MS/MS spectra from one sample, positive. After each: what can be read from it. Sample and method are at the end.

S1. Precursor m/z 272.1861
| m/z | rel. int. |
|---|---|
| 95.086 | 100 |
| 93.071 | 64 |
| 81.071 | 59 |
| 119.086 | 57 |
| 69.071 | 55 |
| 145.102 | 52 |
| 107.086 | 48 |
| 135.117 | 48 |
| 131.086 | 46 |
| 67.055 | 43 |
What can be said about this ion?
Likely formula C14H22O4 ([M+NH4]+, ion C14H26NO4+). Retention time: 13.8 min.
Fragment ions: 67.055 C5H7+ | 69.071 C5H9+ | 81.071 C6H9+ | 93.071 C7H9+ | 95.086 C7H11+ | 107.086 C8H11+ | 119.086 C9H11+ | 131.086 C10H11+ | 135.117 C10H15+ | 145.102 C11H13+

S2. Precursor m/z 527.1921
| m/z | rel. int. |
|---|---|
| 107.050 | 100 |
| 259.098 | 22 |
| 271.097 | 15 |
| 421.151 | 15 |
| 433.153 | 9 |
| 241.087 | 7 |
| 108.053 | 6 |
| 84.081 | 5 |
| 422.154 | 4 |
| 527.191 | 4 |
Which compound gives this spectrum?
Likely formula C28H30O10 ([M+H]+, ion C28H31O10+). Likely class: Stilbenes. Retention time: 14.4 min.
Fragment ions: 107.050 C7H7O+ | 241.087 C15H13O3+ | 259.098 C15H15O4+ | 421.151 C21H25O9+ | 433.153 C22H25O9+ | 527.191 precursor

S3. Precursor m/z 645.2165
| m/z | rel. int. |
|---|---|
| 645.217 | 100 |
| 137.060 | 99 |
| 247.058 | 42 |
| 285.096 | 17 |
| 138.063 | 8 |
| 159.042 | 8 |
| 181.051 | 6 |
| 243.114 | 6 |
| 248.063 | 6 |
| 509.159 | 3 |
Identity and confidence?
Likely formula C30H38O14 ([M+Na]+, ion C30H38NaO14+). Retention time: 13.9 min.
Fragment ions: 137.060 C8H9O2+ | 159.042 C8H8NaO2+ | 181.051 C9H9O4+ | 247.058 C11H12NaO5+ | 285.096 C11H18NaO7+ | 645.217 precursor

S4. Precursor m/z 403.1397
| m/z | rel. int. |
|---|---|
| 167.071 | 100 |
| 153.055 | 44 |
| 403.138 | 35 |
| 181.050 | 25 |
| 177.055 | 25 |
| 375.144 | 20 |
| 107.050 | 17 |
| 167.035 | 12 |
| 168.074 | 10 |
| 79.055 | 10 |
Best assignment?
Ion formula C21H23O8+; adduct and structure open. Retention time: 14.4 min.
Fragment ions: 79.055 C6H7+ | 107.050 C7H7O+ | 153.055 C8H9O3+ | 167.035 C8H7O4+ | 167.071 C9H11O3+ | 177.055 C10H9O3+ | 181.050 C9H9O4+ | 403.138 precursor

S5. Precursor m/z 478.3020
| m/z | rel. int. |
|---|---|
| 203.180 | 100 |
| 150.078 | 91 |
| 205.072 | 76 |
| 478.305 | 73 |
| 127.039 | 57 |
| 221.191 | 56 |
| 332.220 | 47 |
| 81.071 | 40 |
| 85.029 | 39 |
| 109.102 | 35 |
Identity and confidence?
Ion formula C23H44NO9+; adduct and structure open. Retention time: 13.9 min.
Fragment ions: 81.071 C6H9+ | 85.029 C4H5O2+ | 109.102 C8H13+ | 127.039 C6H7O3+ | 150.078 C5H12NO4+ | 203.180 C15H23+ | 205.072 C8H13O6+ | 221.191 C15H25O+ | 478.305 precursor

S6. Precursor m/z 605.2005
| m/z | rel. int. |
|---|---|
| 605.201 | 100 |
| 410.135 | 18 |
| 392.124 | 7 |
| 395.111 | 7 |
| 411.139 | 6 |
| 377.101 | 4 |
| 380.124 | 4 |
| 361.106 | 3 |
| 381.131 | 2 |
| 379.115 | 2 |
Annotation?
Likely formula C31H34O11 ([M+Na]+, ion C31H34NaO11+). Likely class: 2-arylbenzofuran flavonoids. Retention time: 14.1 min.
Fragment ions: 361.106 C20H18NaO5+ | 377.101 C20H18NaO6+ | 395.111 C20H20NaO7+ | 410.135 C21H23NaO7+• | 605.201 precursor
Possible structures for C31H34O11 [M+Na]+ (probability): 0.18 COc1cc(C(=O)C(CO)Oc2c(OC)cc(C3Oc4c(OC)cc(C=CCO)cc4C3CO)cc2OC)ccc1O (in silico) | 0.82 none of these

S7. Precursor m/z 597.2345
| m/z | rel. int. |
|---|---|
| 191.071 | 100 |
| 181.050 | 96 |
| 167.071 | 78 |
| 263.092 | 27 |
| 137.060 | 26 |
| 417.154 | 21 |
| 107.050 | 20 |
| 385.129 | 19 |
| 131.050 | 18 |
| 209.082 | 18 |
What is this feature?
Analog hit: HDPP-syringaresinol | COc1cc(C(=O)C(CO)Oc2c(OC)cc(C3OCC4C(c5cc(OC)c(O)c(OC)c5)OCC34)cc2OC)cc(OC)c1O | [M+H]+ | delta -46.0055 | -CH2O2. (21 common, 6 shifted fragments) Formula C32H36O11, [M+H]+. The scaffold is a hypothesis. Retention time: 14.4 min.
Fragment ions: 107.050 C7H7O+ | 131.050 C9H7O+ | 137.060 C8H9O2+ | 167.071 C9H11O3+ | 181.050 C9H9O4+ | 191.071 C11H11O3+ | 209.082 C11H13O4+ | 263.092 C14H15O5+

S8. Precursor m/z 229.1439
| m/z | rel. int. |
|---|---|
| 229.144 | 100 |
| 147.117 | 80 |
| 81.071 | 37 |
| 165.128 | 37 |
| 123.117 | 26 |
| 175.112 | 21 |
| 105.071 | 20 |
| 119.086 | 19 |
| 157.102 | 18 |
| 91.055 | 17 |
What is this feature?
Tentative: FA 12:2;O2 (C12H20O4, [M+H]+). Belongs to fatty acid. Retention time: 14.5 min.
Fragment ions: 81.071 C6H9+ | 91.055 C7H7+ | 105.071 C8H9+ | 119.086 C9H11+ | 123.117 C9H15+ | 147.117 C11H15+ | 157.102 C12H13+ | 165.128 C11H17O+ | 175.112 C12H15O+ | 229.144 precursor

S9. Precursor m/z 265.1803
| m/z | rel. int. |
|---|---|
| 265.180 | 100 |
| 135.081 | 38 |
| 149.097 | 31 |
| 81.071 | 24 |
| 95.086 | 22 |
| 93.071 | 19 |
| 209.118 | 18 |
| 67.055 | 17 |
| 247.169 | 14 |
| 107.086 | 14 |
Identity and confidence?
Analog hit: 4,4a-Dimethyl-6-prop-1-en-2-yl-1,3,4,5,6,7-hexahydronaphthalen-2-one | C=C(C)C1CC=C2CC(=O)CC(C)C2(C)C1 | [M+H]+ | delta +46.0055 | +CH2O2. (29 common, 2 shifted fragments) Likely C16H24O3, observed as [M+H]+. The link is tentative. Retention time: 13.9 min.
Fragment ions: 67.055 C5H7+ | 81.071 C6H9+ | 93.071 C7H9+ | 95.086 C7H11+ | 107.086 C8H11+ | 135.081 C9H11O+ | 149.097 C10H13O+ | 209.118 C12H17O3+ | 265.180 precursor

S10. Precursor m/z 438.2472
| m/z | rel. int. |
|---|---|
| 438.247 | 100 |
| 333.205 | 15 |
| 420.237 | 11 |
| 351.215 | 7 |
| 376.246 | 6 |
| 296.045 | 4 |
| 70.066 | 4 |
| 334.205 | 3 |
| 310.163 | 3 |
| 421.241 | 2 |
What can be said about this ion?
Likely formula C21H37NO7 ([M+Na]+, ion C21H37NNaO7+). Retention time: 14.0 min.
Fragment ions: 70.066 C4H8N+ | 333.205 C18H30NaO4+ | 351.215 C18H32NaO5+ | 438.247 precursor

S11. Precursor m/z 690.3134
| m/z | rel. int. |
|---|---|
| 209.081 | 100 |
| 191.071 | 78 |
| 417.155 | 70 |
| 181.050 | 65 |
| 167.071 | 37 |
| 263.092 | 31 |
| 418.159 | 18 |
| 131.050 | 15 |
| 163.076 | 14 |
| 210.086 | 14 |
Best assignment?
Likely formula C35H44O13 ([M+NH4]+, ion C35H48NO13+). Retention time: 14.2 min.
Fragment ions: 131.050 C9H7O+ | 163.076 C10H11O2+ | 167.071 C9H11O3+ | 181.050 C9H9O4+ | 191.071 C11H11O3+ | 209.081 C11H13O4+ | 263.092 C14H15O5+ | 417.155 C22H25O8+

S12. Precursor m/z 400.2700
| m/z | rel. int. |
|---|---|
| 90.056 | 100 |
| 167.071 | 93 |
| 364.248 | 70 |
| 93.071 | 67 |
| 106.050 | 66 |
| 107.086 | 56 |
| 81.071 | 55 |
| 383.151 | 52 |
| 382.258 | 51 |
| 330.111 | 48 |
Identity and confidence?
Ion formula C21H38NO6+; adduct and structure open. Retention time: 14.3 min.
Fragment ions: 81.071 C6H9+ | 90.056 C3H8NO2+ | 93.071 C7H9+ | 106.050 C3H8NO3+ | 107.086 C8H11+ | 167.071 C9H11O3+

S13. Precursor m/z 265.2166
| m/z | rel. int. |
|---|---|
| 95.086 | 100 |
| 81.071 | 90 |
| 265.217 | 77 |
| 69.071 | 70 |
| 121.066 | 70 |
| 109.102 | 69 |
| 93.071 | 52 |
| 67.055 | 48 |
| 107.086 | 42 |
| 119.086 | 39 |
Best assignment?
Ion formula C17H29O2+; adduct and structure open. Likely class: Fatty Acyls. Retention time: 14.2 min.
Fragment ions: 67.055 C5H7+ | 69.071 C5H9+ | 81.071 C6H9+ | 93.071 C7H9+ | 95.086 C7H11+ | 107.086 C8H11+ | 109.102 C8H13+ | 119.086 C9H11+ | 121.066 C8H9O+ | 265.217 precursor

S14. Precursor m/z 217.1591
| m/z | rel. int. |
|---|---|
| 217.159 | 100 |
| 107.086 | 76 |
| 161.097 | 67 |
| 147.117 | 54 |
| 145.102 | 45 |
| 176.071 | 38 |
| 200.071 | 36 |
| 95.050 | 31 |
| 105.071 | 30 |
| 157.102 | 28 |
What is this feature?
Level 4: C15H21O+. Retention time: 14.4 min.
Fragment ions: 95.050 C6H7O+ | 105.071 C8H9+ | 107.086 C8H11+ | 145.102 C11H13+ | 147.117 C11H15+ | 157.102 C12H13+ | 161.097 C11H13O+ | 217.159 precursor

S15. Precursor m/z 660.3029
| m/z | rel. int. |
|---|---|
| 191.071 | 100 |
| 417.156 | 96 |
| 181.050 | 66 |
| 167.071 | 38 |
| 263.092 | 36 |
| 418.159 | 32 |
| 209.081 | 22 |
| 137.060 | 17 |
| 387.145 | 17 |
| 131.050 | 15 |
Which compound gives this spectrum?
Likely formula C34H42O12 ([M+NH4]+, ion C34H46NO12+). Likely class: Furanoid lignans. Retention time: 14.4 min.
Fragment ions: 131.050 C9H7O+ | 137.060 C8H9O2+ | 167.071 C9H11O3+ | 181.050 C9H9O4+ | 191.071 C11H11O3+ | 209.081 C11H13O4+ | 263.092 C14H15O5+ | 387.145 C21H23O7+ | 417.156 C22H25O8+
Possible structures for C34H42O12 [M+NH4]+ (probability): 0.10 CCOC(c1ccc(O)c(OC)c1)C(CO)Oc1c(OC)cc(C2OCC3C(c4cc(OC)c(O)c(OC)c4)OCC23)cc1OC (in silico) | 0.90 none of these

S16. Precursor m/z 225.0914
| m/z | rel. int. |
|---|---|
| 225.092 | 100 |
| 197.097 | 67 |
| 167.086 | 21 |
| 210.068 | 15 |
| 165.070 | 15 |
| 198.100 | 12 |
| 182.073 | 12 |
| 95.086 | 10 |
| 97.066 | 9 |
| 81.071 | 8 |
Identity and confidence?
Ion formula C15H13O2+; adduct and structure open. Retention time: 14.1 min.
Fragment ions: 165.070 C13H9+ | 167.086 C13H11+ | 182.073 C13H10O+• | 197.097 C14H13O+ | 210.068 C14H10O2+• | 225.092 precursor

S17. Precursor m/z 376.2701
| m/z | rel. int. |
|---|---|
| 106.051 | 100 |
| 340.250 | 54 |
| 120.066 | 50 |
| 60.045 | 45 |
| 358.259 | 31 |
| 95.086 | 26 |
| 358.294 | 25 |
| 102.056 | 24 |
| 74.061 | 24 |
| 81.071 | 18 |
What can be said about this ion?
Likely formula C19H37NO6 ([M+H]+, ion C19H38NO6+). Retention time: 14.2 min.
Fragment ions: 60.045 C2H6NO+ | 74.061 C3H8NO+ | 81.071 C6H9+ | 95.086 C7H11+ | 102.056 C4H8NO2+ | 106.051 C3H8NO3+ | 120.066 C4H10NO3+ | 340.250 C19H34NO4+

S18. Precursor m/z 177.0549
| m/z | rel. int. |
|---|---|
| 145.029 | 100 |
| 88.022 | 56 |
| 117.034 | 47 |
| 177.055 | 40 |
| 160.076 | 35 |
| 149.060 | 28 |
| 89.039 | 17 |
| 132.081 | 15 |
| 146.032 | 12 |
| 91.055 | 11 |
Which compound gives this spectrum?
Likely formula C10H8O3 ([M+H]+, ion C10H9O3+). Retention time: 14.4 min.
Fragment ions: 89.039 C7H5+ | 91.055 C7H7+ | 117.034 C8H5O+ | 145.029 C9H5O2+ | 149.060 C9H9O2+ | 177.055 precursor

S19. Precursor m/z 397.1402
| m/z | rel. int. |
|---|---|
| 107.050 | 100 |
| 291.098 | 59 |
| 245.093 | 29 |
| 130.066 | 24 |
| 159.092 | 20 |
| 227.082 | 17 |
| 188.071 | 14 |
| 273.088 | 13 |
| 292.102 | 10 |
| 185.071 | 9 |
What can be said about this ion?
Likely formula C21H20N2O6 ([M+H]+, ion C21H21N2O6+). Retention time: 14.0 min.
Fragment ions: 107.050 C7H7O+ | 130.066 C9H8N+ | 159.092 C10H11N2+ | 185.071 C11H9N2O+ | 188.071 C11H10NO2+ | 227.082 C13H11N2O2+ | 245.093 C13H13N2O3+ | 273.088 C14H13N2O4+ | 291.098 C14H15N2O5+

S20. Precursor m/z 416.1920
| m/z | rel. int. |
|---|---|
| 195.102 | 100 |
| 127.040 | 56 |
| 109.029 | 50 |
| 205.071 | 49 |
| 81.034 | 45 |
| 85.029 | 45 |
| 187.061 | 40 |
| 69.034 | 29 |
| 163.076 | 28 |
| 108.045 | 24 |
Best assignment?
Ion formula C19H30NO9+; adduct and structure open. Retention time: 13.9 min.
Fragment ions: 69.034 C4H5O+ | 81.034 C5H5O+ | 85.029 C4H5O2+ | 109.029 C6H5O2+ | 127.040 C6H7O3+ | 163.076 C10H11O2+ | 187.061 C8H11O5+ | 195.102 C11H15O3+ | 205.071 C8H13O6+

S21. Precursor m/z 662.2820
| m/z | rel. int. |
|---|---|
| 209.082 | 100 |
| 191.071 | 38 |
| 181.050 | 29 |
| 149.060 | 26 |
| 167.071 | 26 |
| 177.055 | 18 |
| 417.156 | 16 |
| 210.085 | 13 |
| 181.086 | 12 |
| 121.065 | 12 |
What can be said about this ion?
Likely formula C33H40O13 ([M+NH4]+, ion C33H44NO13+). Retention time: 14.2 min.
Fragment ions: 121.065 C8H9O+ | 149.060 C9H9O2+ | 167.071 C9H11O3+ | 177.055 C10H9O3+ | 181.050 C9H9O4+ | 181.086 C10H13O3+ | 191.071 C11H11O3+ | 209.082 C11H13O4+ | 417.156 C22H25O8+

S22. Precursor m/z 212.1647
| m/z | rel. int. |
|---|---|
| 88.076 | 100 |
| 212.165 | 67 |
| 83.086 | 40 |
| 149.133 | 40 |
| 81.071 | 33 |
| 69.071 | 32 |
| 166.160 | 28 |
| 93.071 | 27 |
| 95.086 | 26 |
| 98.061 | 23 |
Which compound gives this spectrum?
Ion formula C12H22NO2+; adduct and structure open. Retention time: 13.9 min.
Fragment ions: 69.071 C5H9+ | 81.071 C6H9+ | 83.086 C6H11+ | 88.076 C4H10NO+ | 93.071 C7H9+ | 95.086 C7H11+ | 98.061 C5H8NO+ | 149.133 C11H17+ | 166.160 C11H20N+ | 212.165 precursor

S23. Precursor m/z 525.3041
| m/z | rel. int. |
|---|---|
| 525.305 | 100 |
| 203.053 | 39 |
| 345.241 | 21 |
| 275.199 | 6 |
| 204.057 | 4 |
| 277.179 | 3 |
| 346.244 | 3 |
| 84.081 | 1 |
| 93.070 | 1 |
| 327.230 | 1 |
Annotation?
Likely formula C26H46O9 ([M+Na]+, ion C26H46NaO9+). Likely class: Prenol lipids. Retention time: 14.4 min.
Fragment ions: 203.053 C6H12NaO6+ | 275.199 C16H28NaO2+ | 277.179 C15H26NaO3+ | 345.241 C20H34NaO3+ | 525.305 precursor

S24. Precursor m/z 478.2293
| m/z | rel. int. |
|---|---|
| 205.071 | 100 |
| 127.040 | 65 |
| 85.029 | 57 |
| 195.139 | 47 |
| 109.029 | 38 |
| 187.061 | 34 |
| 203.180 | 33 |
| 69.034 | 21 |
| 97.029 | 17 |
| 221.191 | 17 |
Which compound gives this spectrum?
Likely formula C21H32O11 ([M+NH4]+, ion C21H36NO11+). Retention time: 14.2 min.
Fragment ions: 69.034 C4H5O+ | 85.029 C4H5O2+ | 97.029 C5H5O2+ | 109.029 C6H5O2+ | 127.040 C6H7O3+ | 187.061 C8H11O5+ | 195.139 C12H19O2+ | 203.180 C15H23+ | 205.071 C8H13O6+ | 221.191 C15H25O+

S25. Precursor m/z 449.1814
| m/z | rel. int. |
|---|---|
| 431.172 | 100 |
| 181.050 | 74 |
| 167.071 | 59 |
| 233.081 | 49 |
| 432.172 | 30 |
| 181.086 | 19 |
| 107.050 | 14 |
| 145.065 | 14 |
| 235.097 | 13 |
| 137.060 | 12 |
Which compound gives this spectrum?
Likely formula C23H28O9 ([M+H]+, ion C23H29O9+). Likely class: Furanoid lignans. Retention time: 14.0 min.
Fragment ions: 107.050 C7H7O+ | 137.060 C8H9O2+ | 145.065 C10H9O+ | 167.071 C9H11O3+ | 181.050 C9H9O4+ | 181.086 C10H13O3+ | 233.081 C13H13O4+ | 235.097 C13H15O4+ | 431.172 C23H27O8+

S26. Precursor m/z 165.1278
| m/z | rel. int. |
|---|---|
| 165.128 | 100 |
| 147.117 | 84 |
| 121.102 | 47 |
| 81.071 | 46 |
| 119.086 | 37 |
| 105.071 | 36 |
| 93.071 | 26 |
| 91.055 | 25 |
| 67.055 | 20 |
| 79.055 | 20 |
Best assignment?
Precursor ion composition C11H17O+; no structure assigned. Retention time: 14.5 min.
Fragment ions: 67.055 C5H7+ | 79.055 C6H7+ | 81.071 C6H9+ | 91.055 C7H7+ | 93.071 C7H9+ | 105.071 C8H9+ | 119.086 C9H11+ | 121.102 C9H13+ | 147.117 C11H15+ | 165.128 precursor

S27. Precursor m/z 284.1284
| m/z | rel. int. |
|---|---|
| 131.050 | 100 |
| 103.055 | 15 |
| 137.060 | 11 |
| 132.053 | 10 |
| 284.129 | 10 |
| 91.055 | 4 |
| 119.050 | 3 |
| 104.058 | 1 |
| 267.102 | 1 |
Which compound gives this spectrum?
Ion formula C17H18NO3+; adduct and structure open. Likely class: Cinnamic acids and derivatives. Retention time: 14.1 min.
Fragment ions: 103.055 C8H7+ | 131.050 C9H7O+ | 137.060 C8H9O2+ | 284.129 precursor

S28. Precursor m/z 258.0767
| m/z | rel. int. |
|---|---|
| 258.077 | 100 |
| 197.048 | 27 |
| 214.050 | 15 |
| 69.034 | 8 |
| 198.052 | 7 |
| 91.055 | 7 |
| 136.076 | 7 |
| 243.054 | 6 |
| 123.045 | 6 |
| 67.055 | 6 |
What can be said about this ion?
Likely formula C14H11NO4 ([M+H]+, ion C14H12NO4+). Retention time: 14.5 min.
Fragment ions: 67.055 C5H7+ | 69.034 C4H5O+ | 91.055 C7H7+ | 123.045 C7H7O2+ | 197.048 C12H7NO2+• | 214.050 C12H8NO3+ | 243.054 C13H9NO4+• | 258.077 precursor

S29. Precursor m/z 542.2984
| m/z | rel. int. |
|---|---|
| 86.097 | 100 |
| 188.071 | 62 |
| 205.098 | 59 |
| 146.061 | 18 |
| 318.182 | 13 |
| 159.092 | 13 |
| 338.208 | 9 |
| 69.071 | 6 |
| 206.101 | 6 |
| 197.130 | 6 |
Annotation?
Likely formula C28H39N5O6 ([M+H]+, ion C28H40N5O6+). Retention time: 14.1 min.
Fragment ions: 69.071 C5H9+ | 86.097 C5H12N+ | 146.061 C9H8NO+ | 159.092 C10H11N2+ | 188.071 C11H10NO2+ | 197.130 C10H17N2O2+ | 205.098 C11H13N2O2+ | 318.182 C17H24N3O3+

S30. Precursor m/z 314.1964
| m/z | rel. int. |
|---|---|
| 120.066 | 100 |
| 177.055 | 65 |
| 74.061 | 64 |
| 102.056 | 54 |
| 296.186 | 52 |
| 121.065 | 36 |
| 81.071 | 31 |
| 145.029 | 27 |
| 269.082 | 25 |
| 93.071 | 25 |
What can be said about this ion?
Ion formula C16H28NO5+; adduct and structure open. Retention time: 13.9 min.
Fragment ions: 74.061 C3H8NO+ | 81.071 C6H9+ | 93.071 C7H9+ | 102.056 C4H8NO2+ | 120.066 C4H10NO3+ | 121.065 C8H9O+ | 145.029 C9H5O2+ | 296.186 C16H26NO4+

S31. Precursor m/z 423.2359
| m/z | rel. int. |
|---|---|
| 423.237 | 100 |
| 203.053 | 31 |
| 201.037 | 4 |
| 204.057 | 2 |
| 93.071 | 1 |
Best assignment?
Likely formula C21H36O7 ([M+Na]+, ion C21H36NaO7+). Retention time: 14.0 min.
Fragment ions: 201.037 C6H10NaO6+ | 203.053 C6H12NaO6+ | 423.237 precursor
Possible structures for C21H36O7 [M+Na]+ (probability): 0.10 C=CC(C)(CCC=C(C)C(O)CC=C(C)C)OC1OC(CO)C(O)C(O)C1O | 0.90 none of these

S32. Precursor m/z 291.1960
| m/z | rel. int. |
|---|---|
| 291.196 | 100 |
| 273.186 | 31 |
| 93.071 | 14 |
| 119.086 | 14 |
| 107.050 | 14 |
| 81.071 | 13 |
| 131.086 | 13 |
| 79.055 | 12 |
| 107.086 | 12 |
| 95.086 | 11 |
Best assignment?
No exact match. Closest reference: FA 18:4;O ([M+H]+ 293.2111), shifted by -2.0157 (-H2). 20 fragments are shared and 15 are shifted. So [M+H]+ of C18H26O3. Suggests two fewer hydrogens (one more ring or double bond). Treat the relationship as a lead only. Retention time: 14.2 min.
Fragment ions: 79.055 C6H7+ | 81.071 C6H9+ | 93.071 C7H9+ | 95.086 C7H11+ | 107.050 C7H7O+ | 107.086 C8H11+ | 119.086 C9H11+ | 131.086 C10H11+ | 273.186 C18H25O2+ | 291.196 precursor

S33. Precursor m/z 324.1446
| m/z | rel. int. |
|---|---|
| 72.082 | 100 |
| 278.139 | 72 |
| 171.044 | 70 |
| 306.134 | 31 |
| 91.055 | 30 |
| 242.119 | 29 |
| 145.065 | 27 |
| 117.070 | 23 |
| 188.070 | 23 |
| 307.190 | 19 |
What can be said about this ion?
Likely formula C16H21NO6 ([M+H]+, ion C16H22NO6+). Likely class: Carboxylic acids and derivatives. Retention time: 13.9 min.
Fragment ions: 72.082 C4H10N+ | 91.055 C7H7+ | 117.070 C9H9+ | 145.065 C10H9O+ | 171.044 C11H7O2+ | 242.119 C15H16NO2+ | 278.139 C15H20NO4+

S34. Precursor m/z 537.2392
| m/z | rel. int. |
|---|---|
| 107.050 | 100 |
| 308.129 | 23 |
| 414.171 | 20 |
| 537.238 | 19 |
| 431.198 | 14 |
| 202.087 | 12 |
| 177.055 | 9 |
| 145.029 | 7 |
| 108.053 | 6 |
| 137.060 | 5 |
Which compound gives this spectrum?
Likely formula C33H32N2O5 ([M+H]+, ion C33H33N2O5+). Retention time: 13.9 min.
Fragment ions: 107.050 C7H7O+ | 137.060 C8H9O2+ | 145.029 C9H5O2+ | 177.055 C10H9O3+ | 202.087 C12H12NO2+ | 308.129 C19H18NO3+ | 414.171 C26H24NO4+ | 431.198 C26H27N2O4+ | 537.238 precursor

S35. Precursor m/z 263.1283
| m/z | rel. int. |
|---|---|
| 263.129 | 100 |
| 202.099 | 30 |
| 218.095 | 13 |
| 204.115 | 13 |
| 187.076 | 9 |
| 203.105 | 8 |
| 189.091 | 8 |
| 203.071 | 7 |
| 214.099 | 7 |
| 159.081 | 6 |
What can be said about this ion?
Ion formula C15H19O4+; adduct and structure open. Retention time: 14.1 min.
Fragment ions: 159.081 C11H11O+ | 187.076 C12H11O2+ | 189.091 C12H13O2+ | 202.099 C13H14O2+• | 203.071 C12H11O3+ | 204.115 C13H16O2+• | 214.099 C14H14O2+• | 218.095 C13H14O3+• | 263.129 precursor

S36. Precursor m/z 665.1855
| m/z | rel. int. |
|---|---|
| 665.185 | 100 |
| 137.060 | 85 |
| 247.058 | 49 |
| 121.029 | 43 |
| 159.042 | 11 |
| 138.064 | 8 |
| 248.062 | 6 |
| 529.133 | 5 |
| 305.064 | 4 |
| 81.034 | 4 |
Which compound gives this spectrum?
Likely formula C32H34O14 ([M+Na]+, ion C32H34NaO14+). Retention time: 14.4 min.
Fragment ions: 81.034 C5H5O+ | 121.029 C7H5O2+ | 137.060 C8H9O2+ | 159.042 C8H8NaO2+ | 247.058 C11H12NaO5+ | 305.064 C13H14NaO7+ | 529.133 C24H26NaO12+ | 665.185 precursor

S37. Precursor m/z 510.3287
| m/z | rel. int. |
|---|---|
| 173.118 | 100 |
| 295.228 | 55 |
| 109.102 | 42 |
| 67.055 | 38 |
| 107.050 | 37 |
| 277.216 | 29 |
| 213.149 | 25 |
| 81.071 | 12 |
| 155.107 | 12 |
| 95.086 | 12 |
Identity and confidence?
Likely formula C24H44O10 ([M+NH4]+, ion C24H48NO10+). Retention time: 14.4 min.
Fragment ions: 67.055 C5H7+ | 81.071 C6H9+ | 95.086 C7H11+ | 107.050 C7H7O+ | 109.102 C8H13+ | 155.107 C9H15O2+ | 173.118 C9H17O3+ | 213.149 C12H21O3+

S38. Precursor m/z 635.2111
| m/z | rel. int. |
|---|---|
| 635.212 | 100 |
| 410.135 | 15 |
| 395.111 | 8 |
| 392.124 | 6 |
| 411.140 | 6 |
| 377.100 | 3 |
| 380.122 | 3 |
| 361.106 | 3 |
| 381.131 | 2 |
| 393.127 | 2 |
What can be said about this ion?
Likely formula C32H36O12 ([M+Na]+, ion C32H36NaO12+). Retention time: 14.0 min.
Fragment ions: 361.106 C20H18NaO5+ | 377.100 C20H18NaO6+ | 395.111 C20H20NaO7+ | 410.135 C21H23NaO7+• | 635.212 precursor
Possible structures for C32H36O12 [M+Na]+ (probability): 0.17 COc1cc(C(=O)C(CO)Oc2c(OC)cc(C3Oc4c(OC)cc(C=CCO)cc4C3CO)cc2OC)cc(OC)c1O (in silico) | 0.83 none of these

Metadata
Species: Cyrtopodium glutiniferum
Acquired on: Q Exactive Plus
Preparation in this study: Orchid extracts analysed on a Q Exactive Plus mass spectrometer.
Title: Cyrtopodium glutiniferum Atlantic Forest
